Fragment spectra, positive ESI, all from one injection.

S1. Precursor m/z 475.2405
475.242  15.5% <precursor>, 411.224  7.0% <C19H31N4O6+ (loss of CH2O2 + H2O)>, 376.172  24.9% <C15H26N3O8+ (loss of C5H9NO)>, 362.156  6.8% <C14H24N3O8+>, 358.161  20.3% <C15H24N3O7+>, 344.145  38.9% <C14H22N3O7+>, 327.118  7.1% <C14H19N2O7+>, 326.135  8.8% <C14H20N3O6+>, 316.151  34.5% <C13H22N3O6+>, 299.140  7.5% <C17H19N2O3+>, 298.141  7.6% <C13H20N3O5+>, 261.145  11.5% <C11H21N2O5+>, 249.108  9.6% <C9H17N2O6+>, 247.129  24.7% <C10H19N2O5+>, 245.077  100.0% <C9H13N2O6+>, 243.134  28.6% <C11H19N2O4+>, 231.098  12.8% <C9H15N2O5+>, 229.155  9.0% <C11H21N2O3+>, 229.119  21.8% <C10H17N2O4+>, 227.175  6.8% <C12H23N2O2+>, 217.082  25.4% <C8H13N2O5+>, 215.103  46.1% <C9H15N2O4+>, 213.124  19.3% <C10H17N2O3+>, 201.123  15.5% <C9H17N2O3+>, 199.181  13.2% <C11H23N2O+>, 187.108  13.1% <C8H15N2O3+>, 182.045  10.5% <C8H8NO4+>, 169.097  8.7% <C8H13N2O2+>, 148.061  12.1% <C5H10NO4+>, 136.076  13.7% <C8H10NO+>, 132.102  10.6% <C6H14NO2+>, 130.050  9.0% <C5H8NO3+>, 129.102  11.2%, 117.102  6.3% <C5H13N2O+>, 116.071  5.7% <C5H10NO2+>, 102.055  18.1% <C4H8NO2+>
-> C20H35N4O9+; most likely C20H34N4O9 as [M+H]+. No structure assigned. Class: Polypeptides. (p = 0.96). Elutes at 105 s.

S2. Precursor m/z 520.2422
520.246  18.1% <precursor>, 484.229  3.6%, 477.245  6.3%, 476.259  4.3%, 459.187  5.2% <C22H27N4O7+ (loss of C2H7NO)>, 449.204  13.8% <C21H29N4O7+ (loss of C3H5NO)>, 390.186  4.3%, 389.182  50.5% <C19H25N4O5+>, 362.191  10.9%, 361.187  100.0%, 319.149  4.6%, 318.145  48.8% <C16H20N3O4+>, 290.150  16.3% <C15H20N3O3+>, 279.134  9.8% <C14H19N2O4+>, 245.113  3.8%, 244.130  3.2%, 242.114  34.0% <C10H16N3O4+>, 232.118  7.5% <C10H18NO5+>, 229.155  5.2% <C11H21N2O3+>, 229.118  2.9%, 215.140  3.6%, 189.087  3.1%, 187.108  3.5%, 185.092  17.4% <C8H13N2O3+>, 177.102  8.3% <C10H13N2O+>, 171.077  19.6% <C7H11N2O3+>, 157.097  10.3% <C7H13N2O2+>, 155.082  3.6%, 148.060  3.9%, 136.076  8.4% <C8H10NO+>, 132.066  27.4% <C5H10NO3+>, 130.087  4.3% <C6H12NO2+>, 129.102  14.9%, 120.081  14.7%, 116.071  6.3% <C5H10NO2+>, 110.072  5.2% <C5H8N3+>
-> C24H34N5O8+; most likely C24H33N5O8 as [M+H]+. No structure assigned. (p = 0.97). Elutes at 107 s.
Chance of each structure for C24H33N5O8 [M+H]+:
- CC(N)C(=O)N1CC(O)CC1C(=O)NCC(=O)NC(Cc1ccccc1)C(=O)N1CC(O)CC1C(=O)O (in silico), p=0.17
- none of these, p=0.83

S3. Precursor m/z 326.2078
326.208  23.9% <precursor>, 299.139  9.6%, 254.118  2.8%, 230.158  3.0%, 229.155  45.9% <C11H21N2O3+ (loss of C5H7NO)>, 221.092  8.9%, 213.124  3.8%, 212.148  3.2%, 211.144  48.1% <C11H19N2O2+>, 209.129  3.2%, 202.108  1.9%, 195.113  2.6%, 193.097  1.0%, 184.153  5.9%, 183.149  100.0% <C10H19N2O+>, 181.134  2.5%, 153.139  2.9%, 136.076  40.7% <C8H10NO+>, 129.102  1.2%, 126.055  2.8%, 120.081  1.3%, 116.071  23.7% <C5H10NO2+>, 107.049  6.0% <C7H7O+>
-> C16H28N3O4+; most likely C16H27N3O4 as [M+H]+. No structure assigned. (p = 1.00). Elutes at 107 s.

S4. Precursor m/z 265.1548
265.155  15.3% <precursor>, 248.128  1.2%, 248.092  2.0%, 247.108  1.9%, 220.097  2.0%, 219.149  5.1% <C13H19N2O+ (loss of CH2O2)>, 167.090  5.6%, 166.086  100.0% <C9H12NO2+ (loss of C5H9NO)>, 147.076  12.6% <C5H11N2O3+>, 136.076  18.3% <C8H10NO+>, 131.053  3.2%, 130.050  92.6% <C5H8NO3+>, 129.066  14.6% <C5H9N2O2+>, 121.084  2.8%, 120.081  36.5%, 117.074  1.3%, 116.071  2.2%, 102.055  1.2%, 101.071  2.0%
-> The ion is C14H21N2O3+. Class: Carboxylic acids and derivatives. (p = 1.00). Elutes at 107 s.

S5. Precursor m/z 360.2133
344.132  2.4%, 343.129  16.6%, 317.114  4.1%, 242.066  2.8%, 229.119  4.8% <C10H17N2O4+>, 216.123  4.2% <C10H18NO4+>, 215.139  9.8% <C10H19N2O3+>, 213.124  2.9%, 211.108  6.8% <C10H15N2O3+>, 203.066  7.9% <C7H11N2O5+>, 201.124  29.9% <C9H17N2O3+>, 197.129  7.4% <C10H17N2O2+>, 196.076  8.2% <C13H10NO+>, 189.124  2.4%, 187.123  3.0%, 186.112  3.1%, 185.165  6.3% <C10H21N2O+>, 185.108  14.9% <C12H13N2+>, 185.056  15.5% <C7H9N2O4+>, 184.076  8.2% <C12H10NO+>, 183.113  24.0% <C9H15N2O2+>, 170.097  5.9% <C12H12N+>, 170.060  3.6%, 168.081  6.3% <C12H10N+>, 159.100  7.2%, 159.092  3.6%, 158.097  100.0% <C11H12N+>, 156.102  2.2%, 148.061  7.8% <C5H10NO4+>, 144.081  2.7%, 132.102  31.2% <C6H14NO2+>, 130.050  4.1% <C5H8NO3+>, 129.102  4.6%, 118.086  8.6% <C5H12NO2+>, 116.071  3.5%, 102.055  2.9%
-> C16H30N3O6+; most likely C16H29N3O6 as [M+H]+. No structure assigned. (p = 1.00). Elutes at 110 s.

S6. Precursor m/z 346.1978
283.109  2.6%, 254.102  3.6%, 249.124  10.3% <C13H17N2O3+ (loss of C2H11NO3)>, 247.130  2.7%, 233.114  3.9%, 232.130  3.2%, 229.119  12.0% <C10H17N2O4+>, 228.134  3.2%, 215.103  8.8% <C9H15N2O4+>, 214.119  3.9%, 213.160  2.7%, 202.127  6.6%, 201.124  100.0% <C9H17N2O3+>, 199.181  2.3%, 187.108  46.9% <C8H15N2O3+>, 186.124  10.1% <C8H16N3O2+>, 186.113  6.5% <C9H16NO3+>, 185.165  7.5% <C10H21N2O+>, 183.113  5.3% <C9H15N2O2+>, 171.113  2.8%, 169.097  4.0% <C8H13N2O2+>, 166.087  2.3%, 143.118  3.9%, 141.102  4.1% <C7H13N2O+>, 136.076  2.8%, 133.069  3.1%, 133.061  2.7%, 132.102  6.6% <C6H14NO2+>, 132.066  6.3% <C5H10NO3+>, 130.086  2.6%, 129.102  4.5%, 127.087  2.6%, 120.081  4.1%, 118.086  4.3% <C5H12NO2+>, 116.071  8.4% <C5H10NO2+>, 110.071  3.7%
-> C15H28N3O6+; most likely C15H27N3O6 as [M+H]+. No structure assigned. (p = 0.94). Elutes at 114 s.

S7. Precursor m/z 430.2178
430.219  72.9% <precursor>, 412.208  5.6% <C19H30N3O7+ (loss of H2O)>, 385.217  8.1%, 384.213  100.0% <C18H30N3O6+ (loss of CH2O2)>, 366.203  17.7% <C18H28N3O5+ (loss of CH2O2 + H2O)>, 340.224  7.4% <C17H30N3O4+ (loss of C2H2O4)>, 338.208  6.5% <C17H28N3O4+ (loss of C2H4O4)>, 331.150  14.4% <C14H23N2O7+ (loss of C5H9NO)>, 313.140  3.4%, 298.128  4.8% <C14H20NO6+>, 285.145  28.8% <C13H21N2O5+>, 284.115  5.1%, 267.134  9.7% <C13H19N2O4+>, 256.118  11.5% <C12H18NO5+>, 255.134  4.1% <C12H19N2O4+>, 243.134  3.2%, 240.123  6.7% <C12H18NO4+>, 239.139  4.0%, 238.108  4.9% <C12H16NO4+>, 229.155  6.1% <C11H21N2O3+>, 229.119  4.3% <C10H17N2O4+>, 217.119  4.1% <C9H17N2O4+>, 215.139  6.6% <C10H19N2O3+>, 213.160  4.0% <C11H21N2O2+>, 212.092  4.5% <C10H14NO4+>, 187.108  3.5%, 185.165  3.0%, 154.087  3.0%, 148.060  4.5% <C5H10NO4+>, 147.077  7.8% <C5H11N2O3+>, 136.087  4.0%, 130.050  4.1% <C5H8NO3+>, 129.102  9.0%, 116.071  18.2% <C5H10NO2+>, 115.087  3.4%, 110.071  6.6% <C5H8N3+>
-> C19H32N3O8+; most likely C19H31N3O8 as [M+H]+. No structure assigned. Class: Carboxylic acids and derivatives. (p = 0.95). Elutes at 114 s.

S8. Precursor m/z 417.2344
338.207  7.4% <C17H28N3O4+ (loss of CH5NO3)>, 318.166  18.6% <C13H24N3O6+ (loss of C5H9NO)>, 300.191  9.3% <C14H26N3O4+>, 300.156  21.9% <C13H22N3O5+>, 286.140  54.9% <C12H20N3O5+>, 261.145  9.0% <C11H21N2O5+>, 258.145  16.4% <C11H20N3O4+>, 256.118  6.3% <C12H18NO5+>, 247.129  10.7% <C10H19N2O5+>, 244.138  8.3%, 243.134  100.0% <C11H19N2O4+>, 229.118  20.5% <C10H17N2O4+>, 225.123  6.9% <C11H17N2O3+>, 219.134  32.6% <C9H19N2O4+>, 201.124  25.7% <C9H17N2O3+>, 199.144  11.1% <C10H19N2O2+>, 197.129  26.1% <C10H17N2O2+>, 189.123  10.6% <C8H17N2O3+>, 187.108  6.4% <C8H15N2O3+>, 187.071  94.7% <C7H11N2O4+>, 173.129  6.6% <C8H17N2O2+>, 171.149  20.2% <C9H19N2O+>, 171.113  6.7% <C8H15N2O2+>, 159.077  23.4% <C6H11N2O3+>, 157.097  84.2% <C7H13N2O2+>, 148.061  6.2% <C5H10NO4+>, 143.118  10.0% <C7H15N2O+>, 141.066  9.2% <C6H9N2O2+>, 136.076  6.4% <C8H10NO+>, 132.102  25.2% <C6H14NO2+>, 130.086  8.3% <C6H12NO2+>, 130.050  8.0% <C5H8NO3+>, 129.102  23.1%, 116.071  13.6% <C5H10NO2+>, 110.071  6.0% <C5H8N3+>, 102.055  44.7% <C4H8NO2+>
-> C18H33N4O7+; most likely C18H32N4O7 as [M+H]+. No structure assigned. (p = 0.99). Elutes at 114 s.

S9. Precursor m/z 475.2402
411.224  9.2% <C19H31N4O6+ (loss of CH2O2 + H2O)>, 393.213  4.9%, 376.171  8.0% <C15H26N3O8+ (loss of C5H9NO)>, 358.161  11.9% <C15H24N3O7+>, 344.145  23.7% <C14H22N3O7+>, 343.162  3.9%, 326.135  9.0% <C14H20N3O6+>, 316.151  7.6% <C13H22N3O6+>, 298.140  10.0% <C13H20N3O5+>, 261.145  9.1% <C11H21N2O5+>, 247.129  9.1% <C10H19N2O5+>, 245.077  57.1% <C9H13N2O6+>, 244.139  5.8%, 243.134  100.0% <C11H19N2O4+>, 231.098  5.5% <C9H15N2O5+>, 230.077  5.6% <C8H12N3O5+>, 229.118  14.7% <C10H17N2O4+>, 225.124  7.9% <C11H17N2O3+>, 217.082  16.6% <C8H13N2O5+>, 216.106  4.6%, 215.139  3.4%, 215.103  75.5% <C9H15N2O4+>, 201.123  11.1% <C9H17N2O3+>, 199.181  3.5%, 197.129  22.4% <C10H17N2O2+>, 187.108  30.7% <C8H15N2O3+>, 169.097  14.5% <C8H13N2O2+>, 156.077  5.8% <C6H10N3O2+>, 148.061  3.7%, 143.118  3.3%, 132.102  12.4% <C6H14NO2+>, 130.050  3.6%, 129.102  12.3%, 116.071  4.6% <C5H10NO2+>, 110.071  3.2%, 102.055  15.0% <C4H8NO2+>
-> C20H35N4O9+; most likely C20H34N4O9 as [M+H]+. No structure assigned. Class: Polypeptides. (p = 0.96). Elutes at 116 s.

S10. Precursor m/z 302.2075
302.207  2.2% <precursor>, 284.114  2.1%, 284.100  3.9%, 257.186  2.8%, 256.119  1.3%, 238.108  3.6%, 231.171  3.3%, 205.097  1.8%, 204.143  2.8%, 203.139  48.0% <C9H19N2O3+ (loss of C5H9NO)>, 189.123  2.7%, 188.071  1.5%, 185.129  15.0% <C9H17N2O2+>, 172.116  3.6%, 171.113  71.7% <C8H15N2O2+>, 170.060  3.5%, 158.137  2.3%, 158.118  1.7%, 158.097  4.0% <C11H12N+>, 157.134  53.9% <C8H17N2O+>, 156.102  2.5%, 148.060  15.1% <C5H10NO4+>, 144.121  4.3%, 144.102  4.8% <C7H14NO2+>, 144.066  3.0%, 143.118  100.0% <C7H15N2O+>, 139.039  2.0%, 132.102  25.8% <C6H14NO2+>, 131.068  3.9%, 130.065  55.0% <C9H8N+>, 129.102  1.5%, 128.107  8.1% <C7H14NO+>, 126.091  3.1%, 118.086  3.9%, 116.071  1.7%, 102.055  2.5%
-> C14H28N3O4+; most likely C14H27N3O4 as [M+H]+. No structure assigned. Class: Polypeptides. (p = 0.95). Elutes at 117 s.
Chance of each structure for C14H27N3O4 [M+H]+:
- Val-Ala-Ile, CCC(C)C(NC(=O)C(C)NC(=O)C(N)C(C)C)C(=O)O, p=0.12
- Val-Ala-Leu, CC(C)CC(NC(=O)C(C)NC(=O)C(N)C(C)C)C(=O)O, p=0.09
- none of these, p=0.79

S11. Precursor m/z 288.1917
288.191  3.3% <precursor>, 243.171  9.2% <C12H23N2O3+ (loss of CH3NO)>, 243.134  1.1%, 201.123  1.9%, 190.127  5.1%, 189.123  100.0% <C8H17N2O3+ (loss of C5H9NO)>, 185.165  1.9%, 175.119  2.2%, 175.108  2.1%, 171.113  6.3% <C8H15N2O2+>, 158.101  2.5%, 157.097  62.6% <C7H13N2O2+>, 144.121  1.0%, 143.118  23.1% <C7H15N2O+>, 133.105  1.4%, 132.102  45.2% <C6H14NO2+>, 130.065  8.6% <C9H8N+>, 129.102  21.9%, 116.071  1.2%
-> C13H26N3O4+; most likely C13H25N3O4 as [M+H]+. No structure assigned. Class: Polypeptides. (p = 1.00). Elutes at 120 s.
Chance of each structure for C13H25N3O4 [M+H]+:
- Val-Gly-Ile, CCC(C)C(NC(=O)CNC(=O)C(N)C(C)C)C(=O)O, p=0.16
- Val-Gly-Leu, CC(C)CC(NC(=O)CNC(=O)C(N)C(C)C)C(=O)O, p=0.04
- none of these, p=0.80

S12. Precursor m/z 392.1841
392.182  7.0% <precursor>, 358.150  6.8%, 329.114  2.1%, 295.129  2.8%, 279.101  5.5% <C10H19N2O5S+>, 277.118  8.0% <C14H17N2O4+>, 262.094  3.5%, 261.091  44.3% <C10H17N2O4S+>, 249.160  11.6% <C14H21N2O2+>, 245.128  4.1% <C14H17N2O2+>, 245.113  19.8% <C10H17N2O5+>, 244.138  3.6%, 243.134  51.6% <C11H19N2O4+>, 243.080  4.6% <C10H15N2O3S+>, 238.107  2.6%, 231.113  2.1%, 227.103  13.5% <C10H15N2O4+>, 217.134  8.9% <C13H17N2O+>, 216.143  6.4%, 215.139  100.0% <C10H19N2O3+>, 215.085  4.0%, 213.087  6.4% <C9H13N2O4+>, 199.108  15.3% <C9H15N2O3+>, 197.129  4.6% <C10H17N2O2+>, 167.082  5.9% <C8H11N2O2+>, 166.087  2.3%, 150.059  12.0% <C5H12NO2S+>, 149.023  3.1%, 136.076  8.0% <C8H10NO+>, 133.032  2.9%, 129.102  3.0%, 120.081  6.1%, 116.071  11.8% <C5H10NO2+>, 112.076  2.7%, 110.071  2.3%, 102.055  6.6% <C4H8NO2+>
-> C16H30N3O6S+; most likely C16H29N3O6S as [M+H]+. No structure assigned. (p = 0.98). Elutes at 120 s.

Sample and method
Source: Streptomyces sp. YR375
MS platform: Q Exactive
Extract: methanol-water (1:1)
Medium: R2A
Strain: Streptomyces sp. YR375
Material: culture supernatant
Method: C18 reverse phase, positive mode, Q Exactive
Project: Populus trees 153 microbial isolates
Keywords: Populus tree, Plant-microbiome
